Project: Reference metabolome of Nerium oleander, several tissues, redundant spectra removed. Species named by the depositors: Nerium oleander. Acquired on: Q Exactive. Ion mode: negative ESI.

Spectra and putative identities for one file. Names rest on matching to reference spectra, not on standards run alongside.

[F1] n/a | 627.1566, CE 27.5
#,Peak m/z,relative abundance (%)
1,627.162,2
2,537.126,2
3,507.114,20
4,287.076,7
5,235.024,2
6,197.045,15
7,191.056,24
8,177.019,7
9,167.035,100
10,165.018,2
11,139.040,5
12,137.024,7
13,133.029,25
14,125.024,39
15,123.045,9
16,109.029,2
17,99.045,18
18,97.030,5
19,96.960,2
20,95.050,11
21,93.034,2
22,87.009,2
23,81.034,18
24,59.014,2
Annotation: Likely formula C27H32O17 ([M-H]-, ion C27H31O17-).
Peak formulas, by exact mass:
- 81.034 = C5H5O-
- 95.050 = C6H7O-
- 97.030 = C5H5O2-
- 99.045 = C5H7O2-
- 123.045 = C7H7O2-
- 125.024 = C6H5O3-
- 133.029 = C8H5O2-
- 137.024 = C7H5O3-
- 139.040 = C7H7O3-
- 167.035 = C8H7O4-
- 177.019 = C9H5O4-
- 191.056 = C7H11O6-
- 197.045 = C9H9O5-
- 287.076 = C12H15O8-
- 507.114 = C23H23O13-
- 627.162 = precursor

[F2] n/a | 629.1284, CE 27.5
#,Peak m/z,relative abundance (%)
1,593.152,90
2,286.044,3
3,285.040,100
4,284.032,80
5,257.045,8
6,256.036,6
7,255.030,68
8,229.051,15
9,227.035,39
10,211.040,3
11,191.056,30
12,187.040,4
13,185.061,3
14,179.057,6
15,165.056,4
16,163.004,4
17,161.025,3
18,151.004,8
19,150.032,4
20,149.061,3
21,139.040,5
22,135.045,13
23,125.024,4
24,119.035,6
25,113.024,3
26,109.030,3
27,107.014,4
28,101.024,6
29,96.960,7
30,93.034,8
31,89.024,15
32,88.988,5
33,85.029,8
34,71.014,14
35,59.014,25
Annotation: C27H30O15, [M+Cl]-: kaempferol-3-O-rutinoside or an isomer (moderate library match). C1(C)OC(OCC2OC(Oc3c(-c4ccc(O)cc4)oc4cc(O)cc(O)c4c3=O)C(O)C(O)C2O)C(O)C(O)C1O. Class: Phenylpropanoids and polyketides / Flavonoids.
Peak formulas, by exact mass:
- 185.061 = C12H9O2-
- 187.040 = C11H7O3-
- 211.040 = C13H7O3-
- 227.035 = C13H7O4-
- 229.051 = C13H9O4-
- 257.045 = C14H9O5-
- 284.032 = C15H8O6-•
- 285.040 = C15H9O6-
- 593.152 = C27H29O15- (loss of HCl)

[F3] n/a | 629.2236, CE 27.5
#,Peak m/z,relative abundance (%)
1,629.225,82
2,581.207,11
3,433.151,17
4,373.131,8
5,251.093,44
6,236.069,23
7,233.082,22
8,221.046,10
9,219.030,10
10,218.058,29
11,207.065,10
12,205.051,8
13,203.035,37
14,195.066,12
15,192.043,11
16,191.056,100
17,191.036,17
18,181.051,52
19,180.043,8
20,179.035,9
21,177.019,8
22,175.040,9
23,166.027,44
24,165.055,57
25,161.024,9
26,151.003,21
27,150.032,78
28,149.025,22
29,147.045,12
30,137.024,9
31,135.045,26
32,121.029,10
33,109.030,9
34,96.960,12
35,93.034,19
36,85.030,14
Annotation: Likely formula C32H38O13 ([M-H]-, ion C32H37O13-). Likely class: Furanoid lignans.
Peak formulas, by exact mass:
- 85.030 = C4H5O2-
- 93.034 = C6H5O-
- 109.030 = C6H5O2-
- 121.029 = C7H5O2-
- 135.045 = C8H7O2-
- 137.024 = C7H5O3-
- 147.045 = C9H7O2-
- 149.025 = C8H5O3-
- 150.032 = C8H6O3-•
- 161.024 = C9H5O3-
- 165.055 = C9H9O3-
- 166.027 = C8H6O4-•
- 175.040 = C10H7O3-
- 177.019 = C9H5O4-
- 179.035 = C9H7O4-
- 181.051 = C9H9O4-
- 191.056 = C7H11O6-
- 192.043 = C10H8O4-•
- 195.066 = C10H11O4-
- 203.035 = C11H7O4-
- 205.051 = C11H9O4-
- 207.065 = C11H11O4-
- 218.058 = C12H10O4-•
- 219.030 = C11H7O5-
- 221.046 = C11H9O5-
- 233.082 = C13H13O4-
- 236.069 = C12H12O5-•
- 251.093 = C13H15O5-
- 433.151 = C22H25O9-
- 629.225 = precursor
Structure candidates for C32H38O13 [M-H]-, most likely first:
- COc1cc(C(O)C(CO)Oc2c(OC)cc(C3OCC(C(=O)c4cc(OC)c(O)c(OC)c4)C3CO)cc2OC)ccc1O, p=0.11
- none of these, p=0.89

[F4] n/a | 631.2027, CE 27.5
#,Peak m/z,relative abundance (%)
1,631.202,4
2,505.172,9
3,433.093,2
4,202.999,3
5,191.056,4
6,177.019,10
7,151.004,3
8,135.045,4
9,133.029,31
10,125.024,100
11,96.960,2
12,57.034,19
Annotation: Tentative composition C31H35O14-.
Peak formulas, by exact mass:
- 57.034 = C3H5O-
- 125.024 = C6H5O3-
- 133.029 = C8H5O2-
- 135.045 = C8H7O2-
- 177.019 = C9H5O4-
- 505.172 = C25H29O11-
- 631.202 = precursor

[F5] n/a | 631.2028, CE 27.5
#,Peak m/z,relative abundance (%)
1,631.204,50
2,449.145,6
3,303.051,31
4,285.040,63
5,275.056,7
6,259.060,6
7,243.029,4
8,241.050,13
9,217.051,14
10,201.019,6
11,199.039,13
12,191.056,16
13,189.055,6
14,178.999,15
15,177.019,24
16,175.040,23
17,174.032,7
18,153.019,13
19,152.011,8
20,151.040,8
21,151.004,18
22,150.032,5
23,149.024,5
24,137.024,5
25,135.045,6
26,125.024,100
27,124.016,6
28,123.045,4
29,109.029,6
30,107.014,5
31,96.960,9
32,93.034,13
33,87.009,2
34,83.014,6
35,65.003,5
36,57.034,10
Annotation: Likely formula C31H36O14 ([M-H]-, ion C31H35O14-). Likely class: Flavonoids.
Peak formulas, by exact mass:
- 57.034 = C3H5O-
- 65.003 = C4HO-
- 83.014 = C4H3O2-
- 93.034 = C6H5O-
- 109.029 = C6H5O2-
- 123.045 = C7H7O2-
- 125.024 = C6H5O3-
- 135.045 = C8H7O2-
- 137.024 = C7H5O3-
- 149.024 = C8H5O3-
- 151.040 = C8H7O3-
- 153.019 = C7H5O4-
- 175.040 = C10H7O3-
- 177.019 = C9H5O4-
- 189.055 = C11H9O3-
- 191.056 = C7H11O6-
- 199.039 = C12H7O3-
- 217.051 = C12H9O4-
- 241.050 = C14H9O4-
- 243.029 = C13H7O5-
- 259.060 = C14H11O5-
- 275.056 = C14H11O6-
- 285.040 = C15H9O6-
- 303.051 = C15H11O7-
- 449.145 = C22H25O10-
- 631.204 = precursor
